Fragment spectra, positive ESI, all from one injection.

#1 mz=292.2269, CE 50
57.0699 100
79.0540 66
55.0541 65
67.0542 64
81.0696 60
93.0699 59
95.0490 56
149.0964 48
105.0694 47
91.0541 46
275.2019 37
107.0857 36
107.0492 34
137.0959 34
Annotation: Composition C18H30NO2+; not identified further. It comes off at 46 s.
Fragment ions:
149.0964 = C10H13O+ (loss of C8H17NO)
137.0959 = C9H13O+ (loss of C9H17NO)
107.0857 = C8H11+ (loss of C10H19NO2)
107.0492 = C7H7O+ (loss of C11H23NO)
105.0694 = C8H9+ (loss of C10H21NO2)
95.0490 = C6H7O+ (loss of C12H23NO)
93.0699 = C7H9+ (loss of C11H21NO2)
91.0541 = C7H7+
81.0696 = C6H9+
79.0540 = C6H7+
67.0542 = C5H7+
57.0699 = C4H9+
55.0541 = C4H7+

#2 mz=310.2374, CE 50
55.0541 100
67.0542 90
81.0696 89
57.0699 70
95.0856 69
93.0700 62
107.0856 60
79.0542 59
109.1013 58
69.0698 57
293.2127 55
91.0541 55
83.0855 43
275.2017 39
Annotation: Composition C18H32NO3+; not identified further. It comes off at 46 s.
Fragment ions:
109.1013 = C8H13+
107.0856 = C8H11+
95.0856 = C7H11+
93.0700 = C7H9+
91.0541 = C7H7+
83.0855 = C6H11+
81.0696 = C6H9+
79.0542 = C6H7+
69.0698 = C5H9+
67.0542 = C5H7+
57.0699 = C4H9+
55.0541 = C4H7+

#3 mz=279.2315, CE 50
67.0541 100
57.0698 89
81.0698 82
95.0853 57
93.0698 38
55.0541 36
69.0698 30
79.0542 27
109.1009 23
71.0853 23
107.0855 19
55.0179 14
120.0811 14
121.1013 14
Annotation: Precursor ion composition C18H31O2+; no structure assigned. It comes off at 46 s.
Fragment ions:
121.1013 = C9H13+ (loss of C9H18O2)
109.1009 = C8H13+ (loss of C10H18O2)
107.0855 = C8H11+ (loss of C10H20O2)
95.0853 = C7H11+ (loss of C11H20O2)
93.0698 = C7H9+ (loss of C11H22O2)
81.0698 = C6H9+ (loss of C12H22O2)
79.0542 = C6H7+
71.0853 = C5H11+
69.0698 = C5H9+
67.0541 = C5H7+
57.0698 = C4H9+
55.0541 = C4H7+
55.0179 = C3H3O+

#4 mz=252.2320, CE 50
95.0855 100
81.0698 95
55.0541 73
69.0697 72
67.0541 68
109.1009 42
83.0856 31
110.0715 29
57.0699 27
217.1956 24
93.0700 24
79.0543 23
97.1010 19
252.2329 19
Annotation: Composition C16H30NO+; not identified further. It comes off at 46 s.
Fragment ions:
252.2329 = C16H30NO+ precursor
217.1956 = C16H25+ (loss of H2O + NH3)
109.1009 = C8H13+ (loss of C8H17NO)
97.1010 = C7H13+ (loss of C9H17NO)
95.0855 = C7H11+ (loss of C9H19NO)
93.0700 = C7H9+ (loss of C9H21NO)
83.0856 = C6H11+ (loss of C10H19NO)
81.0698 = C6H9+ (loss of C10H21NO)
79.0543 = C6H7+ (loss of C10H23NO)
69.0697 = C5H9+ (loss of C11H21NO)
67.0541 = C5H7+ (loss of C11H23NO)
57.0699 = C4H9+ (loss of C12H21NO)
55.0541 = C4H7+ (loss of C12H23NO)

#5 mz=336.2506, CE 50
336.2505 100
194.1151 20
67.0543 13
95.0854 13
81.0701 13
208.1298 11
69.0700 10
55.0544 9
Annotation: Composition C18H35NNaO3+; not identified further. Another ion of the same compound would help confirm this. It comes off at 46 s.
Fragment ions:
336.2505 = C18H35NNaO3+ precursor
208.1298 = C10H19NNaO2+ (loss of C8H16O)
194.1151 = C9H17NNaO2+ (loss of C9H18O)
95.0854 = C7H11+
81.0701 = C6H9+
69.0700 = C5H9+
67.0543 = C5H7+
55.0544 = C4H7+

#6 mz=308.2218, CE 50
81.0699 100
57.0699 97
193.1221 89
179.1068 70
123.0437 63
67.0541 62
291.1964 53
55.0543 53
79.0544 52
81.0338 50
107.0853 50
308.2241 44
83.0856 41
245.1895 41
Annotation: Composition C18H30NO3+; not identified further. It comes off at 47 s.
Fragment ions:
308.2241 = C18H30NO3+ precursor
245.1895 = C17H25O+ (loss of CH5NO2)
193.1221 = C12H17O2+ (loss of C6H13NO)
179.1068 = C11H15O2+ (loss of C7H15NO)
123.0437 = C7H7O2+ (loss of C11H23NO)
107.0853 = C8H11+
83.0856 = C6H11+
81.0699 = C6H9+
81.0338 = C5H5O+
79.0544 = C6H7+
67.0541 = C5H7+
57.0699 = C4H9+
55.0543 = C4H7+

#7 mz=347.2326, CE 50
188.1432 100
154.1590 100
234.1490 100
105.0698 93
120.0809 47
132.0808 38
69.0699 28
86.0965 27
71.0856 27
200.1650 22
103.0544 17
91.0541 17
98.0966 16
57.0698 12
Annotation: Composition C20H31N2O3+; not identified further. It comes off at 47 s.
Fragment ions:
234.1490 = C14H20NO2+ (loss of C6H11NO)
200.1650 = C11H22NO2+ (loss of C9H9NO)
188.1432 = C13H18N+ (loss of C7H13NO3)
154.1590 = C10H20N+ (loss of C10H11NO3)
132.0808 = C9H10N+
120.0809 = C8H10N+
105.0698 = C8H9+
103.0544 = C8H7+
98.0966 = C6H12N+
91.0541 = C7H7+
86.0965 = C5H12N+
71.0856 = C5H11+
69.0699 = C5H9+
57.0698 = C4H9+

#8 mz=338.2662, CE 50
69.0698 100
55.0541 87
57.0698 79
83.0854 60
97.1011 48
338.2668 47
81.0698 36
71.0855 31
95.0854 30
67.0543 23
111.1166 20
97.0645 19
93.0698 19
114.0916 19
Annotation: Composition C18H37NNaO3+; not identified further. Another ion of the same compound would help confirm this. It comes off at 47 s.
Fragment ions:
338.2668 = C18H37NNaO3+ precursor
114.0916 = C6H12NO+
111.1166 = C8H15+
97.1011 = C7H13+
97.0645 = C6H9O+
95.0854 = C7H11+
93.0698 = C7H9+
83.0854 = C6H11+
81.0698 = C6H9+
71.0855 = C5H11+
69.0698 = C5H9+
67.0543 = C5H7+
57.0698 = C4H9+
55.0541 = C4H7+

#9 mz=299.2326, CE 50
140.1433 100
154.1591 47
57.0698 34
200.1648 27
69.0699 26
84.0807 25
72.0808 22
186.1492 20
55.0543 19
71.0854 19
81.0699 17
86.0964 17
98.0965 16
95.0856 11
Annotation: Composition C16H31N2O3+; not identified further. It comes off at 47 s.
Fragment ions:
200.1648 = C11H22NO2+ (loss of C5H9NO)
186.1492 = C10H20NO2+ (loss of C6H11NO)
154.1591 = C10H20N+ (loss of C6H11NO3)
140.1433 = C9H18N+ (loss of C7H13NO3)
98.0965 = C6H12N+
95.0856 = C7H11+
86.0964 = C5H12N+
84.0807 = C5H10N+
81.0699 = C6H9+
72.0808 = C4H10N+
71.0854 = C5H11+
69.0699 = C5H9+
57.0698 = C4H9+
55.0543 = C4H7+

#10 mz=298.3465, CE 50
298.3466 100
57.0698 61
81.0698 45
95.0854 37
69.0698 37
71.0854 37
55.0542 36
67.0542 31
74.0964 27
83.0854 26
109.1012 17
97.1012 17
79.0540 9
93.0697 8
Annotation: Composition C20H44N+; not identified further. It comes off at 48 s.
Fragment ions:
298.3466 = C20H44N+ precursor
97.1012 = C7H13+
83.0854 = C6H11+
74.0964 = C4H12N+
71.0854 = C5H11+
69.0698 = C5H9+
57.0698 = C4H9+
55.0542 = C4H7+

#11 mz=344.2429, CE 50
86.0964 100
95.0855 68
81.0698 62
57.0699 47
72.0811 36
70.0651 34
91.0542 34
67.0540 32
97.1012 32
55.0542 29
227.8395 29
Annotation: Composition C18H34NO5+; not identified further. It comes off at 48 s.
Fragment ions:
97.1012 = C7H13+
95.0855 = C7H11+
91.0542 = C7H7+
86.0964 = C5H12N+
81.0698 = C6H9+
72.0811 = C4H10N+
70.0651 = C4H8N+
67.0540 = C5H7+
57.0699 = C4H9+
55.0542 = C4H7+
Chance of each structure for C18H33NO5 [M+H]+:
N-Myristoyl Aspartic acid, CCCCCCCCCCCCCC(=O)NC(CC(=O)O)C(=O)O: 0.09
CC(C)CC(NC(=O)CCCCCCCCCCC(=O)O)C(=O)O (in silico): 0.08
none of these: 0.83

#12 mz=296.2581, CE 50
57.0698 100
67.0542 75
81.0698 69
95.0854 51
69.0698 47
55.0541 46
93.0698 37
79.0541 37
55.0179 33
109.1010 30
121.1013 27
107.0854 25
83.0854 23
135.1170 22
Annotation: Composition C18H34NO2+; not identified further. It comes off at 48 s.
Fragment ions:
135.1170 = C10H15+ (loss of C8H19NO2)
121.1013 = C9H13+ (loss of C9H21NO2)
109.1010 = C8H13+ (loss of C10H21NO2)
107.0854 = C8H11+ (loss of C10H23NO2)
95.0854 = C7H11+
93.0698 = C7H9+
83.0854 = C6H11+
81.0698 = C6H9+
79.0541 = C6H7+
69.0698 = C5H9+
67.0542 = C5H7+
57.0698 = C4H9+
55.0541 = C4H7+
55.0179 = C3H3O+

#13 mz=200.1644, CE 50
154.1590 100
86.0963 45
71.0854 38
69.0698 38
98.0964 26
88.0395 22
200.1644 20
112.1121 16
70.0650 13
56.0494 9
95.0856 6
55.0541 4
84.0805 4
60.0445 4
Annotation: Composition C11H22NO2+; not identified further. It comes off at 48 s.
Fragment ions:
200.1644 = C11H22NO2+ precursor
154.1590 = C10H20N+ (loss of CH2O2)
112.1121 = C7H14N+ (loss of C4H8O2)
98.0964 = C6H12N+ (loss of C5H10O2)
95.0856 = C7H11+ (loss of C4H11NO2)
88.0395 = C3H6NO2+ (loss of C8H16)
86.0963 = C5H12N+ (loss of C6H10O2)
71.0854 = C5H11+ (loss of C6H11NO2)
70.0650 = C4H8N+ (loss of C7H14O2)
69.0698 = C5H9+ (loss of C6H13NO2)
56.0494 = C3H6N+ (loss of C8H16O2)
55.0541 = C4H7+ (loss of C7H15NO2)

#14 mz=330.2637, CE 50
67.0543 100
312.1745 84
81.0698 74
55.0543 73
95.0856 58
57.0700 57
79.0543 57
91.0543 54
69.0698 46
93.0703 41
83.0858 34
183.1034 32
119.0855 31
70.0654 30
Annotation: Composition C18H36NO4+; not identified further. It comes off at 49 s.
Fragment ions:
119.0855 = C9H11+
95.0856 = C7H11+
93.0703 = C7H9+
91.0543 = C7H7+
83.0858 = C6H11+
81.0698 = C6H9+
79.0543 = C6H7+
69.0698 = C5H9+
67.0543 = C5H7+
57.0700 = C4H9+
55.0543 = C4H7+

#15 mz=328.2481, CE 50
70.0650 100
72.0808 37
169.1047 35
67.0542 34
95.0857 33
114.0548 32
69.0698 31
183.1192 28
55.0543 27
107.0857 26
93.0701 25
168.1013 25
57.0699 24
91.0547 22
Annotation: Composition C18H34NO4+; not identified further. It comes off at 49 s.
Fragment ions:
168.1013 = C9H14NO2+ (loss of C9H20O2)
114.0548 = C5H8NO2+
107.0857 = C8H11+
95.0857 = C7H11+
93.0701 = C7H9+
91.0547 = C7H7+
72.0808 = C4H10N+
70.0650 = C4H8N+
69.0698 = C5H9+
67.0542 = C5H7+
57.0699 = C4H9+
55.0543 = C4H7+
Chance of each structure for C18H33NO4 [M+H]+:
10-nitrooleic acid, CCCCCCCCC(=CCCCCCCCC(=O)O)[N+](=O)[O-]: 0.28
9-nitrooctadecenoic acid, CCCCCCCCC=C(CCCCCCCC(=O)O)[N+](=O)[O-]: 0.07
none of these: 0.65

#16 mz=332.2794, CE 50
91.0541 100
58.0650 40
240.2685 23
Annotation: Composition C18H38NO4+; not identified further. Likely class: Fatty Acyls. It comes off at 49 s.
Fragment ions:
240.2685 = C16H34N+ (loss of C2H4O4)
91.0541 = C7H7+

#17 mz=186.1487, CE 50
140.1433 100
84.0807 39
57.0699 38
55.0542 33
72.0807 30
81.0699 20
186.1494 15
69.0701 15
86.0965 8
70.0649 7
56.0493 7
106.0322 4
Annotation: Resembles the [M+H]+ spectrum of 2-methyl-2-(piperidin-1-yl)propanoic acid (CC(C)(C(=O)O)N1CCCCC1, m/z 172.1332); the precursor differs by +CH2. 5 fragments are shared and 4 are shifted. So [M+H]+ of C10H19NO2. The formula is firmer than the structure. It comes off at 50 s.
Fragment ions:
186.1494 = C10H20NO2+ precursor
140.1433 = C9H18N+ (loss of CH2O2)
86.0965 = C5H12N+ (loss of C5H8O2)
84.0807 = C5H10N+ (loss of C5H10O2)
81.0699 = C6H9+ (loss of C4H11NO2)
72.0807 = C4H10N+ (loss of C6H10O2)
70.0649 = C4H8N+ (loss of C6H12O2)
69.0701 = C5H9+ (loss of C5H11NO2)
56.0493 = C3H6N+ (loss of C7H14O2)
55.0542 = C4H7+ (loss of C6H13NO2)

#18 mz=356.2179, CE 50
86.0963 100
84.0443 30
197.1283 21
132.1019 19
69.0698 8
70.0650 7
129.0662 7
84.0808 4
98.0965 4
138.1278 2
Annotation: Composition C17H30N3O5+; not identified further. It comes off at 51 s.
Fragment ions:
197.1283 = C10H17N2O2+ (loss of C7H13NO3)
132.1019 = C6H14NO2+
129.0662 = C5H9N2O2+
86.0963 = C5H12N+
84.0808 = C5H10N+
84.0443 = C4H6NO+
70.0650 = C4H8N+
69.0698 = C5H9+

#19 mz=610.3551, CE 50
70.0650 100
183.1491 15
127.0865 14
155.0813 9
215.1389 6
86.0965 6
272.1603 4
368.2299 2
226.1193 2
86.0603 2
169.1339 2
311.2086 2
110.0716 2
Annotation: Composition C28H48N7O8+; not identified further. Likely class: Polypeptides. It comes off at 52 s.
Fragment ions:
215.1389 = C10H19N2O3+
183.1491 = C10H19N2O+
155.0813 = C7H11N2O2+
127.0865 = C6H11N2O+
86.0965 = C5H12N+
70.0650 = C4H8N+

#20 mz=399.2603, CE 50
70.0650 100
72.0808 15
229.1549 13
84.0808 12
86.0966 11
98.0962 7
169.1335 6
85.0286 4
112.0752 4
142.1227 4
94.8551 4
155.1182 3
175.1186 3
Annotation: Ion C19H35N4O5+, likely [M+H]+ of C19H34N4O5; structure open. It comes off at 53 s.
Fragment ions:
229.1549 = C11H21N2O3+ (loss of C8H14N2O2)
169.1335 = C9H17N2O+
98.0962 = C6H12N+
86.0966 = C5H12N+
85.0286 = C4H5O2+
84.0808 = C5H10N+
72.0808 = C4H10N+
70.0650 = C4H8N+
Chance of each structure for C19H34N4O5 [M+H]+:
CCC(C)C(NC(=O)C1CCCN1C(=O)C(NC(=O)C(C)N)C(C)C)C(=O)O: 0.18
CC(C)CC(NC(=O)C1CCCN1C(=O)C(NC(=O)C(C)N)C(C)C)C(=O)O (in silico): 0.04
none of these: 0.78

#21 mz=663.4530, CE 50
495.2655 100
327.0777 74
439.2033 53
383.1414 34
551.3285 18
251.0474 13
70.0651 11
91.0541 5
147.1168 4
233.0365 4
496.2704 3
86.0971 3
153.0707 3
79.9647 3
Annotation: No annotation. It comes off at 55 s.

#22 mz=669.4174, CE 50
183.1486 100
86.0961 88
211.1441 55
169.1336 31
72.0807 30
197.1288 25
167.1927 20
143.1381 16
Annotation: Ion C32H57N6O9+, likely [M+H]+ of C32H56N6O9; structure open. It comes off at 56 s.
Fragment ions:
211.1441 = C11H19N2O2+
197.1288 = C10H17N2O2+
183.1486 = C10H19N2O+
169.1336 = C9H17N2O+
86.0961 = C5H12N+
72.0807 = C4H10N+

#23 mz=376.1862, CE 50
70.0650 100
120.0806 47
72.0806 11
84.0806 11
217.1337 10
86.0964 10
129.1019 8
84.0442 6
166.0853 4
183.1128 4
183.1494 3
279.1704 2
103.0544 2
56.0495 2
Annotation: Ion C19H26N3O5+, likely [M+H]+ of C19H25N3O5; structure open. It comes off at 59 s.
Fragment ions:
217.1337 = C13H17N2O+ (loss of C6H9NO4)
129.1019 = C6H13N2O+
120.0806 = C8H10N+
86.0964 = C5H12N+
84.0806 = C5H10N+
84.0442 = C4H6NO+
72.0806 = C4H10N+
70.0650 = C4H8N+

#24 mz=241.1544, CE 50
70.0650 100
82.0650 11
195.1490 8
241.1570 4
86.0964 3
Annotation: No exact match. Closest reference: Pro-ile, CCC(C)C(NC(=O)C1CCCN1)C(=O)O ([M+H]+ 229.1547), shifted by +12.0000 (+C). 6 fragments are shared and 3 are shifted. Likely C12H20N2O3, observed as [M+H]+. The link is tentative. It comes off at 61 s.
Fragment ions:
241.1570 = C12H21N2O3+ precursor
195.1490 = C11H19N2O+ (loss of CH2O2)
86.0964 = C5H12N+ (loss of C7H9NO3)
82.0650 = C5H8N+ (loss of C7H13NO3)
70.0650 = C4H8N+ (loss of C8H13NO3)

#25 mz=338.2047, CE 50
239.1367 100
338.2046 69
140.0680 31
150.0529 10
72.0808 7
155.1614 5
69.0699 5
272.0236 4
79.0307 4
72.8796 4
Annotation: Ion C15H29N3NaO4+, likely [M+Na]+ of C15H29N3O4; structure open. It comes off at 63 s.
Fragment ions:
338.2046 = C15H29N3NaO4+ precursor
239.1367 = C10H20N2NaO3+ (loss of C5H9NO)
150.0529 = C6H9NNaO2+ (loss of C9H20N2O2)
140.0680 = C5H11NNaO2+ (loss of C10H18N2O2)
72.0808 = C4H10N+
69.0699 = C5H9+
Chance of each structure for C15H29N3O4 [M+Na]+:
CC(C)C(N)C(=O)NC(C(=O)NC(C(=O)O)C(C)C)C(C)C: 0.35
none of these: 0.65

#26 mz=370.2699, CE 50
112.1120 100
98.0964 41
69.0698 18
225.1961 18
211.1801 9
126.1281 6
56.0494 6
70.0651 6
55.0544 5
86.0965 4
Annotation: Ion C19H36N3O4+, likely [M+H]+ of C19H35N3O4; structure open. It comes off at 86 s.
Fragment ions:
225.1961 = C13H25N2O+ (loss of C6H11NO3)
211.1801 = C12H23N2O+ (loss of C7H13NO3)
126.1281 = C8H16N+
112.1120 = C7H14N+
98.0964 = C6H12N+
86.0965 = C5H12N+
70.0651 = C4H8N+
69.0698 = C5H9+
56.0494 = C3H6N+
55.0544 = C4H7+

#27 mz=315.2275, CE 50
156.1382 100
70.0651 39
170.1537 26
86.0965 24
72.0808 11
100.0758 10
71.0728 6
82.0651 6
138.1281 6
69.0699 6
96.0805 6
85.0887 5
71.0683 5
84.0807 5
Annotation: Ion C16H31N2O4+, likely [M+H]+ of C16H30N2O4; structure open. It comes off at 86 s.
Fragment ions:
170.1537 = C10H20NO+ (loss of C6H11NO3)
156.1382 = C9H18NO+ (loss of C7H13NO3)
138.1281 = C9H16N+ (loss of C7H15NO4)
100.0758 = C5H10NO+
96.0805 = C6H10N+
86.0965 = C5H12N+
84.0807 = C5H10N+
82.0651 = C5H8N+
72.0808 = C4H10N+
70.0651 = C4H8N+
69.0699 = C5H9+

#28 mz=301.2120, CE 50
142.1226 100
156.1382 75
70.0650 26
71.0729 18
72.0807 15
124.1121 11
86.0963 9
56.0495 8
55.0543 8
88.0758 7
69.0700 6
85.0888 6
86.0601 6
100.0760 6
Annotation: Ion C15H29N2O4+, likely [M+H]+ of C15H28N2O4; structure open. It comes off at 87 s.
Fragment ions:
156.1382 = C9H18NO+ (loss of C6H11NO3)
142.1226 = C8H16NO+ (loss of C7H13NO3)
124.1121 = C8H14N+ (loss of C7H15NO4)
100.0760 = C5H10NO+
88.0758 = C4H10NO+
86.0963 = C5H12N+
86.0601 = C4H8NO+
72.0807 = C4H10N+
70.0650 = C4H8N+
69.0700 = C5H9+
56.0495 = C3H6N+
55.0543 = C4H7+

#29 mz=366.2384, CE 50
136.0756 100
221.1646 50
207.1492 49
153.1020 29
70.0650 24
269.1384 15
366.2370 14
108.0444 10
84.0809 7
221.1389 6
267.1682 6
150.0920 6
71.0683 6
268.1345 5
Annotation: Composition C19H32N3O4+; not identified further. Another ion of the same compound would help confirm this. It comes off at 90 s.
Fragment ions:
366.2370 = C19H32N3O4+ precursor
221.1646 = C13H21N2O+ (loss of C6H11NO3)
207.1492 = C12H19N2O+ (loss of C7H13NO3)
153.1020 = C8H13N2O+
150.0920 = C9H12NO+
136.0756 = C8H10NO+
108.0444 = C6H6NO+
84.0809 = C5H10N+
70.0650 = C4H8N+

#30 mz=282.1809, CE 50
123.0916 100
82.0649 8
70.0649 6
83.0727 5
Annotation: Ion C14H24N3O3+, likely [M+H]+ of C14H23N3O3; structure open. Likely class: Carboxylic acids and derivatives. It comes off at 90 s.
Fragment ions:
123.0916 = C7H11N2+ (loss of C7H13NO3)
82.0649 = C5H8N+
70.0649 = C4H8N+

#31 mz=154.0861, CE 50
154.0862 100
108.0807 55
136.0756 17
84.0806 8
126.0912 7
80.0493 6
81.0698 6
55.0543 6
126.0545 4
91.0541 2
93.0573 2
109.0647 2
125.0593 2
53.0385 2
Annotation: Composition C8H12NO2+; not identified further. It comes off at 91 s.
Fragment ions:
154.0862 = C8H12NO2+ precursor
136.0756 = C8H10NO+ (loss of H2O)
126.0912 = C7H12NO+ (loss of CO)
126.0545 = C6H8NO2+ (loss of C2H4)
108.0807 = C7H10N+ (loss of CH2O2)
91.0541 = C7H7+ (loss of CH5NO2)
84.0806 = C5H10N+ (loss of C3H2O2)
81.0698 = C6H9+ (loss of C2H3NO2)
80.0493 = C5H6N+ (loss of C3H6O2)
55.0543 = C4H7+ (loss of C4H5NO2)
Chance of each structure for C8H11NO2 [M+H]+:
3-pyrrolidin-1-yl-2H-furan-5-one, O=C1C=C(N2CCCC2)CO1: 0.12
none of these: 0.88

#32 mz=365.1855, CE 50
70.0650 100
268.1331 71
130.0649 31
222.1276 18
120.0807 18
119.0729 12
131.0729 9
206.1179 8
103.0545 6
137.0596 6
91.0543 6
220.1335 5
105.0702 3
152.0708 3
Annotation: Ion C22H25N2O3+, likely [M+H]+ of C22H24N2O3; structure open. It comes off at 91 s.
Fragment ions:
268.1331 = C17H18NO2+ (loss of C5H7NO)
222.1276 = C16H16N+ (loss of C6H9NO3)
220.1335 = C13H18NO2+ (loss of C9H7NO)
206.1179 = C12H16NO2+ (loss of C10H9NO)
137.0596 = C8H9O2+
130.0649 = C9H8N+
120.0807 = C8H10N+
119.0729 = C8H9N+•
103.0545 = C8H7+
91.0543 = C7H7+
70.0650 = C4H8N+

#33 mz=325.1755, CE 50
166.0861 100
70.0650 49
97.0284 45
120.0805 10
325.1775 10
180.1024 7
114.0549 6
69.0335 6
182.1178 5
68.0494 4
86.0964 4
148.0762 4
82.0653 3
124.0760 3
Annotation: Ion C16H25N2O5+, likely [M+H]+ of C16H24N2O5; structure open. It comes off at 91 s.
Fragment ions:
325.1775 = C16H25N2O5+ precursor
182.1178 = C10H16NO2+ (loss of C6H9NO3)
180.1024 = C10H14NO2+ (loss of C6H11NO3)
166.0861 = C9H12NO2+ (loss of C7H13NO3)
120.0805 = C8H10N+
114.0549 = C5H8NO2+
97.0284 = C5H5O2+
70.0650 = C4H8N+
69.0335 = C4H5O+

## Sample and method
Organism or sample type: Escherichia coli
Mass spectrometer: Thermo Orbitrap Exploris 240
Time: 2 h
Dose: 4x MIC
Material: culture supernatant
Strain: clinical isolate
Dataset: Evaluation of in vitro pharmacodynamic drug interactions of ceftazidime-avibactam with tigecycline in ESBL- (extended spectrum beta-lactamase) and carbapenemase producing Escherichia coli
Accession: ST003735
